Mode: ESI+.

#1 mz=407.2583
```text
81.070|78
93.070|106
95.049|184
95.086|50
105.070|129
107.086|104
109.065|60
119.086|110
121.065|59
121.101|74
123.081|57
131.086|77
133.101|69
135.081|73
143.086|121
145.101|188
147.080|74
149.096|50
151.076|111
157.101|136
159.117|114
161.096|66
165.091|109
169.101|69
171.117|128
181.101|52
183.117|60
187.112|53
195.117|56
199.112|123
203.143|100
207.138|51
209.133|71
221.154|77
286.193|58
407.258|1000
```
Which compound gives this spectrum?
Ion formula probably C27H35O3+. Retention 7.7 min.
Assigned peaks: 81.070 = C6H9+; 93.070 = C7H9+; 95.049 = C6H7O+; 95.086 = C7H11+; 105.070 = C8H9+; 107.086 = C8H11+; 109.065 = C7H9O+; 119.086 = C9H11+; 121.065 = C8H9O+; 121.101 = C9H13+; 123.081 = C8H11O+; 131.086 = C10H11+; 133.101 = C10H13+; 135.081 = C9H11O+; 143.086 = C11H11+; 145.101 = C11H13+; 147.080 = C10H11O+; 149.096 = C10H13O+; 151.076 = C9H11O2+; 157.101 = C12H13+; 159.117 = C12H15+; 161.096 = C11H13O+; 165.091 = C10H13O2+; 169.101 = C13H13+; 171.117 = C13H15+; 181.101 = C14H13+; 183.117 = C14H15+; 187.112 = C13H15O+; 195.117 = C15H15+; 199.112 = C14H15O+; 203.143 = C14H19O+; 207.138 = C13H19O2+; 209.133 = C16H17+; 221.154 = C14H21O2+; 286.193 = C19H26O2+•; 407.258 = C27H35O3+ (precursor)

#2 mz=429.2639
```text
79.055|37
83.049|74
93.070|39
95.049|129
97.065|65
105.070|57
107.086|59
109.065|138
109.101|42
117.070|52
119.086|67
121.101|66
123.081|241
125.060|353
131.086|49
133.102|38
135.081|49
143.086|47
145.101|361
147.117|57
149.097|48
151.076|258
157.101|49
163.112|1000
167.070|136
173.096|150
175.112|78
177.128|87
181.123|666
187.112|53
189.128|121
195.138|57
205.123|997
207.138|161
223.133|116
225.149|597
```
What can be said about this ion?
Ion formula probably C26H37O5+. Retention 8.0 min.
Assigned peaks: 83.049 = C5H7O+; 95.049 = C6H7O+; 97.065 = C6H9O+; 105.070 = C8H9+; 107.086 = C8H11+; 109.065 = C7H9O+; 109.101 = C8H13+; 117.070 = C9H9+; 119.086 = C9H11+; 121.101 = C9H13+; 123.081 = C8H11O+; 125.060 = C7H9O2+; 131.086 = C10H11+; 135.081 = C9H11O+; 143.086 = C11H11+; 145.101 = C11H13+; 147.117 = C11H15+; 149.097 = C10H13O+; 151.076 = C9H11O2+; 157.101 = C12H13+; 163.112 = C11H15O+; 167.070 = C9H11O3+; 173.096 = C12H13O+; 175.112 = C12H15O+; 177.128 = C12H17O+; 181.123 = C11H17O2+; 187.112 = C13H15O+; 189.128 = C13H17O+; 195.138 = C12H19O2+; 205.123 = C13H17O2+; 207.138 = C13H19O2+; 223.133 = C13H19O3+; 225.149 = C13H21O3+

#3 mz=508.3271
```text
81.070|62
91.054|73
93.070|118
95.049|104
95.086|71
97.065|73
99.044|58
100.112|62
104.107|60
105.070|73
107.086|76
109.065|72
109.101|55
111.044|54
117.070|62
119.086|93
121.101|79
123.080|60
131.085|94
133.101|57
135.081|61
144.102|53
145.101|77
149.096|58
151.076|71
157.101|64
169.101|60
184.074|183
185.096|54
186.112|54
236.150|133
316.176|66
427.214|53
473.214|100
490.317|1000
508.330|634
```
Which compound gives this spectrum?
Ion formula C28H46NO7+; adduct and structure open. Retention 7.7 min.
Assigned peaks: 81.070 = C6H9+; 91.054 = C7H7+; 93.070 = C7H9+; 95.049 = C6H7O+; 95.086 = C7H11+; 97.065 = C6H9O+; 99.044 = C5H7O2+; 100.112 = C6H14N+; 104.107 = C5H14NO+; 105.070 = C8H9+; 107.086 = C8H11+; 109.065 = C7H9O+; 109.101 = C8H13+; 111.044 = C6H7O2+; 117.070 = C9H9+; 119.086 = C9H11+; 121.101 = C9H13+; 123.080 = C8H11O+; 131.085 = C10H11+; 133.101 = C10H13+; 135.081 = C9H11O+; 144.102 = C7H14NO2+; 145.101 = C11H13+; 149.096 = C10H13O+; 151.076 = C9H11O2+; 157.101 = C12H13+; 169.101 = C13H13+; 184.074 = C9H12O4+•; 185.096 = C13H13O+; 186.112 = C9H16NO3+; 236.150 = C10H22NO5+; 316.176 = C15H26NO6+; 490.317 = C28H44NO6+ (H2O lost); 508.330 = C28H46NO7+ (precursor)

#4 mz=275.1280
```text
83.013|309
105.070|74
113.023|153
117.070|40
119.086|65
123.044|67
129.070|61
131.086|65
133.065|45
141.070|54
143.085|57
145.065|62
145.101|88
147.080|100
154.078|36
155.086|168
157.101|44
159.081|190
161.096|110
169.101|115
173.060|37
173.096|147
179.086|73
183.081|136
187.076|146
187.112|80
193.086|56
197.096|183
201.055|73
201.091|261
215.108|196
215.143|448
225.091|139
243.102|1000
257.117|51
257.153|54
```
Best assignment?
Ion formula C16H19O4+; adduct and structure open. Retention 7.7 min.
Assigned peaks: 83.013 = C4H3O2+; 105.070 = C8H9+; 113.023 = C5H5O3+; 119.086 = C9H11+; 123.044 = C7H7O2+; 129.070 = C10H9+; 131.086 = C10H11+; 133.065 = C9H9O+; 141.070 = C11H9+; 143.085 = C11H11+; 145.065 = C10H9O+; 145.101 = C11H13+; 147.080 = C10H11O+; 155.086 = C12H11+; 157.101 = C12H13+; 159.081 = C11H11O+; 161.096 = C11H13O+; 169.101 = C13H13+; 173.096 = C12H13O+; 179.086 = C14H11+ (C2H8O4 lost); 183.081 = C13H11O+ (C3H8O3 lost); 187.076 = C12H11O2+ (C4H8O2 lost); 187.112 = C13H15O+ (C3H4O3 lost); 193.086 = C11H13O3+ (C5H6O lost); 197.096 = C14H13O+ (C2H6O3 lost); 201.055 = C12H9O3+ (C4H10O lost); 201.091 = C13H13O2+ (C3H6O2 lost); 215.108 = C14H15O2+ (C2H4O2 lost); 225.091 = C15H13O2+ (CH6O2 lost); 243.102 = C15H15O3+ (CH4O lost); 257.117 = C16H17O3+ (H2O lost)

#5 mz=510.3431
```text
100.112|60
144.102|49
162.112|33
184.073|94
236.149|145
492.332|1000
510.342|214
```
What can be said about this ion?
C28H48NO7+; most likely C28H47NO7 as [M+H]+. No structure assigned. Retention 7.7 min.
Assigned peaks: 100.112 = C6H14N+; 144.102 = C7H14NO2+; 236.149 = C10H22NO5+; 492.332 = C28H46NO6+ (H2O lost); 510.342 = C28H48NO7+ (precursor)

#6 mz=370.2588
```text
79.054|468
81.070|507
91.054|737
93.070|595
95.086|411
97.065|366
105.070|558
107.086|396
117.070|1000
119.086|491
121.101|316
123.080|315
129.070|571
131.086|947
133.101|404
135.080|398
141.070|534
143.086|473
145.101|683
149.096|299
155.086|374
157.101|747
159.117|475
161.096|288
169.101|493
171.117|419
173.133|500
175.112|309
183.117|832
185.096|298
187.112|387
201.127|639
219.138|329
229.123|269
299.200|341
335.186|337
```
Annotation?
Ion formula C20H36NO5+; adduct and structure open. Retention 7.5 min.
Assigned peaks: 79.054 = C6H7+; 81.070 = C6H9+; 91.054 = C7H7+; 93.070 = C7H9+; 95.086 = C7H11+; 97.065 = C6H9O+; 105.070 = C8H9+; 107.086 = C8H11+; 117.070 = C9H9+; 119.086 = C9H11+; 121.101 = C9H13+; 123.080 = C8H11O+; 129.070 = C10H9+; 131.086 = C10H11+; 133.101 = C10H13+; 135.080 = C9H11O+; 141.070 = C11H9+; 143.086 = C11H11+; 145.101 = C11H13+; 149.096 = C10H13O+; 155.086 = C12H11+; 157.101 = C12H13+; 159.117 = C12H15+; 161.096 = C11H13O+; 169.101 = C13H13+; 171.117 = C13H15+; 173.133 = C13H17+; 175.112 = C12H15O+; 183.117 = C14H15+; 185.096 = C13H13O+; 187.112 = C13H15O+; 201.127 = C14H17O+; 299.200 = C20H27O2+ (H9NO3 lost)

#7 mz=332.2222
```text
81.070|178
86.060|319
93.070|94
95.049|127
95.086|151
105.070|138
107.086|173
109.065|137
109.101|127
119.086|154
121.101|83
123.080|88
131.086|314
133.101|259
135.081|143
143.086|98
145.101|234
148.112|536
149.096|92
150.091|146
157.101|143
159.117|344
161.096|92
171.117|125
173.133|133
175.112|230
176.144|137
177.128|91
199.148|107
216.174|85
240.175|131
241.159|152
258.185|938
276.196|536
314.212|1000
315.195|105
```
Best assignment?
Ion formula C20H30NO3+; adduct and structure open. Retention 7.4 min.
Assigned peaks: 81.070 = C6H9+; 86.060 = C4H8NO+; 93.070 = C7H9+; 95.049 = C6H7O+; 95.086 = C7H11+; 105.070 = C8H9+; 107.086 = C8H11+; 109.065 = C7H9O+; 109.101 = C8H13+; 119.086 = C9H11+; 121.101 = C9H13+; 123.080 = C8H11O+; 131.086 = C10H11+; 133.101 = C10H13+; 135.081 = C9H11O+; 143.086 = C11H11+; 145.101 = C11H13+; 148.112 = C10H14N+; 149.096 = C10H13O+; 150.091 = C9H12NO+; 157.101 = C12H13+; 159.117 = C12H15+; 161.096 = C11H13O+; 171.117 = C13H15+; 173.133 = C13H17+; 175.112 = C12H15O+; 176.144 = C12H18N+; 177.128 = C12H17O+; 199.148 = C15H19+; 216.174 = C15H22N+; 240.175 = C17H22N+ (C3H8O3 lost); 241.159 = C17H21O+ (C3H9NO2 lost); 258.185 = C17H24NO+ (C3H6O2 lost); 276.196 = C17H26NO2+ (C3H4O lost); 314.212 = C20H28NO2+ (H2O lost); 315.195 = C20H27O3+ (NH3 lost)

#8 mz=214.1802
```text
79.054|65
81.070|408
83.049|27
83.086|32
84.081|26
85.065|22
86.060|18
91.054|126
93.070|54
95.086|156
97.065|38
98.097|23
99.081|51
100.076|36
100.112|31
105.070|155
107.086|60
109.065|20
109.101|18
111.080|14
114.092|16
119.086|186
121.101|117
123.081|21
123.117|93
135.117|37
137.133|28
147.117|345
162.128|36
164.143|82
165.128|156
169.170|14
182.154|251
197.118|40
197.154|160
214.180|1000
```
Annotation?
Ion formula C12H24NO2+; adduct and structure open. Retention 7.5 min.
Assigned peaks: 79.054 = C6H7+; 81.070 = C6H9+; 83.049 = C5H7O+; 83.086 = C6H11+; 84.081 = C5H10N+; 85.065 = C5H9O+; 86.060 = C4H8NO+; 91.054 = C7H7+; 93.070 = C7H9+; 95.086 = C7H11+; 97.065 = C6H9O+; 98.097 = C6H12N+; 99.081 = C6H11O+; 100.076 = C5H10NO+; 100.112 = C6H14N+; 105.070 = C8H9+; 107.086 = C8H11+; 109.065 = C7H9O+; 109.101 = C8H13+; 114.092 = C6H12NO+; 119.086 = C9H11+ (C3H13NO2 lost); 121.101 = C9H13+ (C3H11NO2 lost); 123.117 = C9H15+ (C3H9NO2 lost); 135.117 = C10H15+ (C2H9NO2 lost); 137.133 = C10H17+ (C2H7NO2 lost); 147.117 = C11H15+ (CH9NO2 lost); 162.128 = C11H16N+ (CH8O2 lost); 164.143 = C11H18N+ (CH6O2 lost); 165.128 = C11H17O+ (CH7NO lost); 182.154 = C11H20NO+ (CH4O lost); 197.154 = C12H21O2+ (NH3 lost); 214.180 = C12H24NO2+ (precursor)

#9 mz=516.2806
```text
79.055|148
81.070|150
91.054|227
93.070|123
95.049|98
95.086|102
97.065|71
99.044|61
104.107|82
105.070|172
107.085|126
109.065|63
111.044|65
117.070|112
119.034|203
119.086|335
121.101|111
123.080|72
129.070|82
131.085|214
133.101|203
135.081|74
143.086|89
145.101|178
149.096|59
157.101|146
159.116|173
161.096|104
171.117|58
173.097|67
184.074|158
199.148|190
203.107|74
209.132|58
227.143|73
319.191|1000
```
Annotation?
C25H42NO10+; most likely C25H38O10 as [M+NH4]+. No structure assigned. Retention 7.7 min.
Assigned peaks: 79.055 = C6H7+; 81.070 = C6H9+; 91.054 = C7H7+; 93.070 = C7H9+; 95.049 = C6H7O+; 95.086 = C7H11+; 97.065 = C6H9O+; 99.044 = C5H7O2+; 105.070 = C8H9+; 107.085 = C8H11+; 109.065 = C7H9O+; 111.044 = C6H7O2+; 117.070 = C9H9+; 119.034 = C4H7O4+; 119.086 = C9H11+; 121.101 = C9H13+; 123.080 = C8H11O+; 129.070 = C10H9+; 131.085 = C10H11+; 133.101 = C10H13+; 135.081 = C9H11O+; 143.086 = C11H11+; 145.101 = C11H13+; 149.096 = C10H13O+; 157.101 = C12H13+; 159.116 = C12H15+; 161.096 = C11H13O+; 171.117 = C13H15+; 173.097 = C12H13O+; 184.074 = C9H12O4+•; 199.148 = C15H19+; 203.107 = C13H15O2+; 209.132 = C16H17+; 227.143 = C16H19O+; 319.191 = C19H27O4+

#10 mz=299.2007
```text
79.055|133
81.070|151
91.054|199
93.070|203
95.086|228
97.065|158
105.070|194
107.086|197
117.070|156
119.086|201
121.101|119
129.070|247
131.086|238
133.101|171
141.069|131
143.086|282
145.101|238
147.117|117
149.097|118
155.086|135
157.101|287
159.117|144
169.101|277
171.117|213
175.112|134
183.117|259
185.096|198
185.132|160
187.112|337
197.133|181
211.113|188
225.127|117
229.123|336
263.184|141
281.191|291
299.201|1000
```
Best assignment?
Ion formula C20H27O2+; adduct and structure open. May be an in-source fragment of scan 6. Retention 7.5 min.
Assigned peaks: 79.055 = C6H7+; 81.070 = C6H9+; 91.054 = C7H7+; 93.070 = C7H9+; 95.086 = C7H11+; 97.065 = C6H9O+; 105.070 = C8H9+; 107.086 = C8H11+; 117.070 = C9H9+; 119.086 = C9H11+; 121.101 = C9H13+; 129.070 = C10H9+; 131.086 = C10H11+; 133.101 = C10H13+; 141.069 = C11H9+; 143.086 = C11H11+; 145.101 = C11H13+; 147.117 = C11H15+; 149.097 = C10H13O+; 155.086 = C12H11+; 157.101 = C12H13+; 159.117 = C12H15+; 169.101 = C13H13+; 171.117 = C13H15+; 175.112 = C12H15O+; 183.117 = C14H15+; 185.096 = C13H13O+; 185.132 = C14H17+; 187.112 = C13H15O+; 197.133 = C15H17+; 211.113 = C15H15O+ (C5H12O lost); 225.127 = C16H17O+ (C4H10O lost); 229.123 = C15H17O2+ (C5H10 lost); 299.201 = C20H27O2+ (precursor)

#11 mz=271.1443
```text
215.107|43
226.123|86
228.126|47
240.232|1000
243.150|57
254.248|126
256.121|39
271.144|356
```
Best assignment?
Unknown. Retention 8.0 min.

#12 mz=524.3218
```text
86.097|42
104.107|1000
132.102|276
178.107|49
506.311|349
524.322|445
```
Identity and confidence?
Ion formula probably C28H46NO8+. Retention 7.4 min.
Assigned peaks: 86.097 = C5H12N+; 104.107 = C5H14NO+; 132.102 = C6H14NO2+; 178.107 = C7H16NO4+; 506.311 = C28H44NO7+ (H2O lost); 524.322 = C28H46NO8+ (precursor)

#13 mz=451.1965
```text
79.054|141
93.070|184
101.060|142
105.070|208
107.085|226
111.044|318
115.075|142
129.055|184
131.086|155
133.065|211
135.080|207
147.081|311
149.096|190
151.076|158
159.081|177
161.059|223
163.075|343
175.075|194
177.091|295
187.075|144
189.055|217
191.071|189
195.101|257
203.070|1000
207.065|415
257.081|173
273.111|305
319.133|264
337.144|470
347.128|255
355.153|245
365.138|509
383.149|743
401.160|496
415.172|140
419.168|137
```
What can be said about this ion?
Ion formula C23H31O9+; adduct and structure open. Retention 7.5 min.
Assigned peaks: 79.054 = C6H7+; 93.070 = C7H9+; 101.060 = C5H9O2+; 105.070 = C8H9+; 107.085 = C8H11+; 111.044 = C6H7O2+; 115.075 = C6H11O2+; 129.055 = C6H9O3+; 131.086 = C10H11+; 133.065 = C9H9O+; 135.080 = C9H11O+; 147.081 = C10H11O+; 149.096 = C10H13O+; 151.076 = C9H11O2+; 159.081 = C11H11O+; 161.059 = C10H9O2+; 163.075 = C10H11O2+; 175.075 = C11H11O2+; 177.091 = C11H13O2+; 187.075 = C12H11O2+; 189.055 = C11H9O3+; 191.071 = C11H11O3+; 195.101 = C11H15O3+; 203.070 = C12H11O3+; 207.065 = C11H11O4+; 257.081 = C15H13O4+; 319.133 = C21H19O3+; 337.144 = C21H21O4+; 347.128 = C22H19O4+; 355.153 = C21H23O5+ (C2H8O4 lost); 365.138 = C22H21O5+ (CH10O4 lost); 383.149 = C22H23O6+ (CH8O3 lost); 401.160 = C22H25O7+ (CH6O2 lost)

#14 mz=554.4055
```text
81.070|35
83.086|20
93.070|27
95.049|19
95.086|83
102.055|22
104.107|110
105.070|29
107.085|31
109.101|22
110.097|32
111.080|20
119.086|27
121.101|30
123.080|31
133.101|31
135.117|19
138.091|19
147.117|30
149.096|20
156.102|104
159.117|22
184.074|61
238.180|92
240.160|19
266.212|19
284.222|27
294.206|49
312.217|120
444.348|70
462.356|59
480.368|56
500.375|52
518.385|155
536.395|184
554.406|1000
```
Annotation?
Formula only (level 4): C31H55NO7, [M+H]+. Retention 7.9 min.
Assigned peaks: 81.070 = C6H9+; 83.086 = C6H11+; 93.070 = C7H9+; 95.049 = C6H7O+; 95.086 = C7H11+; 102.055 = C4H8NO2+; 104.107 = C5H14NO+; 105.070 = C8H9+; 107.085 = C8H11+; 109.101 = C8H13+; 110.097 = C7H12N+; 111.080 = C7H11O+; 119.086 = C9H11+; 121.101 = C9H13+; 123.080 = C8H11O+; 133.101 = C10H13+; 135.117 = C10H15+; 138.091 = C8H12NO+; 147.117 = C11H15+; 149.096 = C10H13O+; 156.102 = C8H14NO2+; 159.117 = C12H15+; 184.074 = C9H12O4+•; 238.180 = C14H24NO2+; 240.160 = C13H22NO3+; 266.212 = C16H28NO2+; 284.222 = C16H30NO3+; 294.206 = C17H28NO3+; 312.217 = C17H30NO4+; 444.348 = C28H46NO3+; 480.368 = C28H50NO5+ (C3H6O2 lost); 500.375 = C31H50NO4+ (3 H2O lost); 518.385 = C31H52NO5+ (2 H2O lost); 536.395 = C31H54NO6+ (H2O lost); 554.406 = C31H56NO7+ (precursor)

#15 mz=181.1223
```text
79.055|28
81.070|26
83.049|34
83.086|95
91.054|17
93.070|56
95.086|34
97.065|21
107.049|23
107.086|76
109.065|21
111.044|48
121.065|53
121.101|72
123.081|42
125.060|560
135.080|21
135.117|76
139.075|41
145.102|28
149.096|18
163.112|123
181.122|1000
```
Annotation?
Ion formula C11H17O2+; adduct and structure open. Retention 7.9 min.
Assigned peaks: 79.055 = C6H7+; 81.070 = C6H9+; 83.049 = C5H7O+ (C6H10O lost); 83.086 = C6H11+ (C5H6O2 lost); 93.070 = C7H9+ (C4H8O2 lost); 95.086 = C7H11+ (C4H6O2 lost); 107.049 = C7H7O+ (C4H10O lost); 107.086 = C8H11+ (C3H6O2 lost); 111.044 = C6H7O2+ (C5H10 lost); 121.065 = C8H9O+ (C3H8O lost); 121.101 = C9H13+ (C2H4O2 lost); 123.081 = C8H11O+ (C3H6O lost); 125.060 = C7H9O2+ (C4H8 lost); 135.117 = C10H15+ (CH2O2 lost); 139.075 = C8H11O2+ (C3H6 lost); 145.102 = C11H13+ (2 H2O lost); 163.112 = C11H15O+ (H2O lost); 181.122 = C11H17O2+ (precursor)

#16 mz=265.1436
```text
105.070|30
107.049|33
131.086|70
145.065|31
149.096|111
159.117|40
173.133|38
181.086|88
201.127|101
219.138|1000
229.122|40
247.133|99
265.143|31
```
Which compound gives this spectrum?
C15H21O4+; most likely C15H20O4 as [M+H]+. No structure assigned. Retention 7.4 min.
Chance of each structure for C15H20O4 [M+H]+: C=C1C(=O)OCC1CC=C(C)CC1CC(C)C(=O)O1 (21%); coriolopsin B, CC1(C)CC2=C(C(=O)O)C3CCC(C)(OC3=O)C2C1 (3%); something else (76%)
Assigned peaks: 131.086 = C10H11+; 149.096 = C10H13O+; 159.117 = C12H15+; 181.086 = C10H13O3+ (C5H8O lost); 201.127 = C14H17O+ (CH2O2 + H2O lost); 219.138 = C14H19O2+ (CH2O2 lost); 247.133 = C15H19O3+ (H2O lost); 265.143 = C15H21O4+ (precursor)

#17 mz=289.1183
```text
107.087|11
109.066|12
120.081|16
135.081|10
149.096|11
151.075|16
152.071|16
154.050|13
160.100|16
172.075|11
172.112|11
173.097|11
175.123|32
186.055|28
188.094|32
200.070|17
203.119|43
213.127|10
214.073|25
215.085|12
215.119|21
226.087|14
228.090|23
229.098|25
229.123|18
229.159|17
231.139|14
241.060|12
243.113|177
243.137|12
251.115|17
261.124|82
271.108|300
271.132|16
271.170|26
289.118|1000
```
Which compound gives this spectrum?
C15H17N2O4+; most likely C15H16N2O4 as [M+H]+. No structure assigned. Retention 7.5 min.
Assigned peaks: 120.081 = C8H10N+; 151.075 = C9H11O2+; 152.071 = C8H10NO2+; 154.050 = C7H8NO3+; 175.123 = C11H15N2+; 186.055 = C11H8NO2+; 188.094 = C11H12N2O+•; 200.070 = C12H10NO2+ (C3H7NO2 lost); 203.119 = C12H15N2O+ (C3H2O3 lost); 215.119 = C13H15N2O+ (C2H2O3 lost); 226.087 = C14H12NO2+ (CH5NO2 lost); 229.098 = C13H13N2O2+ (C2H4O2 lost); 241.060 = C13H9N2O3+ (C2H8O lost); 243.113 = C14H15N2O2+ (CH2O2 lost); 261.124 = C14H17N2O3+ (CO lost); 271.108 = C15H15N2O3+ (H2O lost); 289.118 = C15H17N2O4+ (precursor)

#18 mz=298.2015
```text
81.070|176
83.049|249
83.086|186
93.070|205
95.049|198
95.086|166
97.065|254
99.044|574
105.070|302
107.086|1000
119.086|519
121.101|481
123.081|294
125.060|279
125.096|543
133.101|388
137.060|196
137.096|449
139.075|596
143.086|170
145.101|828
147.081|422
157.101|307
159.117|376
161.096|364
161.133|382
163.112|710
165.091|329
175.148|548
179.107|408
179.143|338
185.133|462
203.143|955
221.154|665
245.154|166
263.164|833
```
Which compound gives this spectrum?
Ion formula C16H28NO4+; adduct and structure open. Retention 7.7 min.
Assigned peaks: 81.070 = C6H9+; 83.049 = C5H7O+; 83.086 = C6H11+; 93.070 = C7H9+; 95.049 = C6H7O+; 95.086 = C7H11+; 97.065 = C6H9O+; 99.044 = C5H7O2+; 105.070 = C8H9+; 107.086 = C8H11+; 119.086 = C9H11+; 121.101 = C9H13+; 123.081 = C8H11O+; 125.060 = C7H9O2+; 125.096 = C8H13O+; 133.101 = C10H13+; 137.060 = C8H9O2+; 137.096 = C9H13O+; 139.075 = C8H11O2+; 143.086 = C11H11+; 145.101 = C11H13+; 147.081 = C10H11O+; 157.101 = C12H13+; 159.117 = C12H15+; 161.096 = C11H13O+; 161.133 = C12H17+; 163.112 = C11H15O+; 165.091 = C10H13O2+; 175.148 = C13H19+; 179.107 = C11H15O2+; 179.143 = C12H19O+; 185.133 = C14H17+; 203.143 = C14H19O+ (C2H9NO3 lost); 221.154 = C14H21O2+ (C2H7NO2 lost); 245.154 = C16H21O2+ (2 H2O + NH3 lost); 263.164 = C16H23O3+ (H2O + NH3 lost)

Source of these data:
Source given for the study: Ocean Environmental Samples
Mass spectrometer: Q Exactive
Sample metadata: method: Q Exactive
Project: 220420 EcoHABMBARI0421 EnvMetabOrbi
